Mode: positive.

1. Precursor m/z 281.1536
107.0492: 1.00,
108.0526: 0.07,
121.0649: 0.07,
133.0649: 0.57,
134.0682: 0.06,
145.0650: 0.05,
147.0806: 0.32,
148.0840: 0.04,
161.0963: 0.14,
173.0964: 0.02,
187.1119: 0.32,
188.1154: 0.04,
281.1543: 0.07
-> Composition C19H21O2+; not identified further. Confidence 0.98. Observed at 135 s.
Annotated peaks: 107.0492 C7H7O+; 121.0649 C8H9O+; 133.0649 C9H9O+; 145.0650 C10H9O+; 147.0806 C10H11O+; 161.0963 C11H13O+; 187.1119 C13H15O+; 281.1543 C19H21O2+ (precursor)

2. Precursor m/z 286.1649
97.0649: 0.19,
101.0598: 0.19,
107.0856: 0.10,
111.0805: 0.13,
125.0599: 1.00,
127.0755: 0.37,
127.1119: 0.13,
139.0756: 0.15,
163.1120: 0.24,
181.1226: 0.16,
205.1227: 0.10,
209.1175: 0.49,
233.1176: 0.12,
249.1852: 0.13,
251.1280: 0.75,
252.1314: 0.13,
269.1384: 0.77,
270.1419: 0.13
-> Likely formula C14H20O5 ([M+NH4]+, ion C14H24NO5+). Confidence 0.96. Observed at 140 s.
Chance of each structure for C14H20O5 [M+NH4]+: 47% CC1(C2CCC(C3(C)CCC(=O)O3)O2)CCC(=O)O1; 53% not listed
Annotated peaks: 97.0649 C6H9O+; 101.0598 C5H9O2+; 107.0856 C8H11+; 111.0805 C7H11O+; 125.0599 C7H9O2+; 127.0755 C7H11O2+; 127.1119 C8H15O+; 139.0756 C8H11O2+; 163.1120 C11H15O+; 181.1226 C11H17O2+; 205.1227 C13H17O2+; 209.1175 C12H17O3+; 233.1176 C14H17O3+; 251.1280 C14H19O4+; 269.1384 C14H21O5+

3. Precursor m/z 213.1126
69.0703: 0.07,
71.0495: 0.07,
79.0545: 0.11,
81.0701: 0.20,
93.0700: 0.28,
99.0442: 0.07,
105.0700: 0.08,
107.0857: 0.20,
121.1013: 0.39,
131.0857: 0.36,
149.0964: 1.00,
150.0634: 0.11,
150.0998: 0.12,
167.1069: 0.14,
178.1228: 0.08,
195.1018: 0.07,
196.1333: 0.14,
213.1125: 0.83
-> Likely formula C11H16O4 ([M+H]+, ion C11H17O4+). Confidence 0.83. Observed at 141 s.
Annotated peaks: 69.0703 C5H9+; 71.0495 C4H7O+; 79.0545 C6H7+; 81.0701 C6H9+; 93.0700 C7H9+; 99.0442 C5H7O2+; 105.0700 C8H9+; 107.0857 C8H11+; 131.0857 C10H11+; 149.0964 C10H13O+; 167.1069 C10H15O2+; 195.1018 C11H15O3+; 213.1125 C11H17O4+ (precursor)

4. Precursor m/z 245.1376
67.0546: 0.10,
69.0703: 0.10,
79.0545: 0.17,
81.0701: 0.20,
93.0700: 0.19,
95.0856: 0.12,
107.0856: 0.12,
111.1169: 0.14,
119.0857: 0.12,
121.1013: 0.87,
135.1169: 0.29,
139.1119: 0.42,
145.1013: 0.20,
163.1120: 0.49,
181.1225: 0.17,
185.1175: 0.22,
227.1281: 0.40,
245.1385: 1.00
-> Composition C12H21O5+; not identified further. Confidence 1.00. Observed at 137 s.
Annotated peaks: 67.0546 C5H7+; 69.0703 C5H9+; 79.0545 C6H7+; 81.0701 C6H9+; 93.0700 C7H9+; 95.0856 C7H11+; 107.0856 C8H11+; 111.1169 C8H15+; 119.0857 C9H11+; 135.1169 C10H15+; 139.1119 C9H15O+; 145.1013 C11H13+; 163.1120 C11H15O+; 181.1225 C11H17O2+; 185.1175 C10H17O3+; 227.1281 C12H19O4+; 245.1385 C12H21O5+ (precursor)

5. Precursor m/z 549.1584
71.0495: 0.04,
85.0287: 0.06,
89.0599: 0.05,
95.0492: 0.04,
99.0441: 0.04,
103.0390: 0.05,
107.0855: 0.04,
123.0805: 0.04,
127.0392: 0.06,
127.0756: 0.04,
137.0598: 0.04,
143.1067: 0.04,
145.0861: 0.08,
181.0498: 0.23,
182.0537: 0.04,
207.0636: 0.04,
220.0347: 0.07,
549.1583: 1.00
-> Likely formula C24H30O13 ([M+Na]+, ion C24H30NaO13+). Likely class: Tannins. Confidence 0.96. Observed at 141 s.
Chance of each structure for C24H30O13 [M+Na]+: 16% COc1cc(C(=O)OCC2OC(Oc3c(OC)cc(CO)cc3OC)C(O)C(O)C2O)cc(OC)c1O (in silico); 5% COc1cc(C(=O)OCC2OC(Oc3cc(OC)c(OC)c(OC)c3)C(O)C(O)C2O)cc(OC)c1O; 79% not listed
Annotated peaks: 71.0495 C4H7O+; 85.0287 C4H5O2+; 89.0599 C4H9O2+; 95.0492 C6H7O+; 99.0441 C5H7O2+; 103.0390 C4H7O3+; 107.0855 C8H11+; 127.0392 C6H7O3+; 127.0756 C7H11O2+; 137.0598 C8H9O2+; 143.1067 C8H15O2+; 145.0861 C7H13O3+; 181.0498 C9H9O4+; 207.0636 C9H12NaO4+; 220.0347 C9H9NaO5+•; 549.1583 C24H30NaO13+ (precursor)

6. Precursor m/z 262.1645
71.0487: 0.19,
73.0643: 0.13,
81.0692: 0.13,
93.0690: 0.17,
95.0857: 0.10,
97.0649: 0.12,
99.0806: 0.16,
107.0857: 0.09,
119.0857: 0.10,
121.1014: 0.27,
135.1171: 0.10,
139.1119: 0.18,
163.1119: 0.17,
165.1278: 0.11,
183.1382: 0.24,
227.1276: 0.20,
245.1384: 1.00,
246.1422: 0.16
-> Composition C12H24NO5+; not identified further. Confidence 1.00. Observed at 140 s.
Annotated peaks: 71.0487 C4H7O+; 73.0643 C4H9O+; 81.0692 C6H9+; 93.0690 C7H9+; 95.0857 C7H11+; 97.0649 C6H9O+; 99.0806 C6H11O+; 107.0857 C8H11+; 119.0857 C9H11+; 135.1171 C10H15+; 139.1119 C9H15O+; 163.1119 C11H15O+; 165.1278 C11H17O+; 183.1382 C11H19O2+; 227.1276 C12H19O4+; 245.1384 C12H21O5+

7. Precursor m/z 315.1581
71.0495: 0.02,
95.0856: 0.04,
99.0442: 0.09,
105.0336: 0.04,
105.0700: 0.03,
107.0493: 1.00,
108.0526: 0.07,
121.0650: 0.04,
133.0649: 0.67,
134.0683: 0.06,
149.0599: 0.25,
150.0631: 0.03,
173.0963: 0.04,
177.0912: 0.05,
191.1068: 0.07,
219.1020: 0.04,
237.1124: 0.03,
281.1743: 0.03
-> Level 3: C19H22O4 | [M+H]+ | Platyphyllonol or isomer | O=C(CCc1ccc(O)cc1)CC(O)CCc1ccc(O)cc1. Observed at 139 s.
Annotated peaks: 105.0700 C8H9+; 107.0493 C7H7O+; 121.0650 C8H9O+; 133.0649 C9H9O+

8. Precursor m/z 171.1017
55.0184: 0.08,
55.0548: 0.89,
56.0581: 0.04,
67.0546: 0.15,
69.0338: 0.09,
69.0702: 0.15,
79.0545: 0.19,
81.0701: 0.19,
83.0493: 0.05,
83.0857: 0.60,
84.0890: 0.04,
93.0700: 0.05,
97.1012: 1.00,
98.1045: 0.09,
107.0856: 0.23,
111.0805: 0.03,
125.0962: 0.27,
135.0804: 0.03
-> Composition C9H15O3+; not identified further. Likely class: Lactones. Confidence 1.00. Observed at 135 s.
Annotated peaks: 55.0184 C3H3O+; 55.0548 C4H7+; 67.0546 C5H7+; 69.0338 C4H5O+; 69.0702 C5H9+; 79.0545 C6H7+; 81.0701 C6H9+; 83.0493 C5H7O+; 83.0857 C6H11+; 93.0700 C7H9+; 97.1012 C7H13+; 107.0856 C8H11+

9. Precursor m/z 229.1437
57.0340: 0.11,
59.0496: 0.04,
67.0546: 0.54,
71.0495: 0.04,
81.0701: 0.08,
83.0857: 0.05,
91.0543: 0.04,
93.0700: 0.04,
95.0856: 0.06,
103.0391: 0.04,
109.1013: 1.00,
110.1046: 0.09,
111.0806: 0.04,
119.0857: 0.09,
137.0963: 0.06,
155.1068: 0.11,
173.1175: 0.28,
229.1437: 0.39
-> Likely formula C12H20O4 ([M+H]+, ion C12H21O4+). Confidence 0.96. Observed at 136 s.
Annotated peaks: 57.0340 C3H5O+; 67.0546 C5H7+; 81.0701 C6H9+; 83.0857 C6H11+; 91.0543 C7H7+; 95.0856 C7H11+; 103.0391 C4H7O3+; 109.1013 C8H13+; 111.0806 C7H11O+; 119.0857 C9H11+; 137.0963 C9H13O+; 155.1068 C9H15O2+; 173.1175 C9H17O3+; 229.1437 C12H21O4+ (precursor)

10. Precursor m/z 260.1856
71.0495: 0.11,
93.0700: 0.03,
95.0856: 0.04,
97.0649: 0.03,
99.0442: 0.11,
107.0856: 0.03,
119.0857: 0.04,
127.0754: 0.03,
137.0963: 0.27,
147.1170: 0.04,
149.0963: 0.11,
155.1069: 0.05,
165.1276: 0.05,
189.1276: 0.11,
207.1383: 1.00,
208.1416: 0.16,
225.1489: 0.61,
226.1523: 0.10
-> Likely formula C13H22O4 ([M+NH4]+, ion C13H26NO4+). Confidence 0.99. Observed at 136 s.
Annotated peaks: 71.0495 C4H7O+; 95.0856 C7H11+; 99.0442 C5H7O2+; 137.0963 C9H13O+; 147.1170 C11H15+; 149.0963 C10H13O+; 155.1069 C9H15O2+; 165.1276 C11H17O+; 189.1276 C13H17O+; 207.1383 C13H19O2+; 225.1489 C13H21O3+

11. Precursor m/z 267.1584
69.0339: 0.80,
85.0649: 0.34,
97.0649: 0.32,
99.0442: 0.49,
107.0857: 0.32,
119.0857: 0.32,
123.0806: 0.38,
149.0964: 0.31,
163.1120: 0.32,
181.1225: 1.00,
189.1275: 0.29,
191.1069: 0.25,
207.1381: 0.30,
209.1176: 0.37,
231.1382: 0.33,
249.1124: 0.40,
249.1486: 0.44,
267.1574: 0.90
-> Composition C15H23O4+; not identified further. Confidence 1.00. Observed at 141 s.
Chance of each structure for C15H24O5 [M+H-H2O]+: 7% Dihydroartemisinin, CC1CCC2C(C)C(O)OC3OC4(C)CCC1C32OO4; 3% CC(=O)CC(O)C1(C)CCC2OC(C)(C=O)CCC2O1; 90% not listed
Annotated peaks: 69.0339 C4H5O+; 85.0649 C5H9O+; 97.0649 C6H9O+; 99.0442 C5H7O2+; 107.0857 C8H11+; 119.0857 C9H11+; 149.0964 C10H13O+; 163.1120 C11H15O+; 181.1225 C11H17O2+; 189.1275 C13H17O+; 191.1069 C12H15O2+; 207.1381 C13H19O2+; 209.1176 C12H17O3+; 231.1382 C15H19O2+; 249.1486 C15H21O3+; 267.1574 C15H23O4+ (precursor)

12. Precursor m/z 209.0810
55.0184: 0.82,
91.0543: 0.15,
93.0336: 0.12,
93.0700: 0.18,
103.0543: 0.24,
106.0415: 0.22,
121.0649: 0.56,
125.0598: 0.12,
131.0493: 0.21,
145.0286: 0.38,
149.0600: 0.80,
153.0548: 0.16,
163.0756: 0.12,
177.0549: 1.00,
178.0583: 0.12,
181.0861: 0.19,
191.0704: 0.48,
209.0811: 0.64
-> Formula C11H12O4, ion [M+H]+. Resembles Sinapaldehyde (COc1cc(C=CC=O)cc(OC)c1O) but not peak for peak; possibly an isomer. Belongs to Benzenoids / Phenols. Observed at 135 s.
Annotated peaks: 55.0184 C3H3O+; 91.0543 C7H7+; 93.0700 C7H9+; 103.0543 C8H7+; 121.0649 C8H9O+; 131.0493 C9H7O+; 145.0286 C9H5O2+; 149.0600 C9H9O2+; 153.0548 C8H9O3+; 177.0549 C10H9O3+; 191.0704 C11H11O3+; 209.0811 C11H13O4+ (precursor)

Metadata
Source: Homo sapiens
Acquired on: Q Exactive
Run details: extract: ethanol-water (9:1); method: C18 reverse phase, positive ESI, Q Exactive; material: arm skin swab
MassIVE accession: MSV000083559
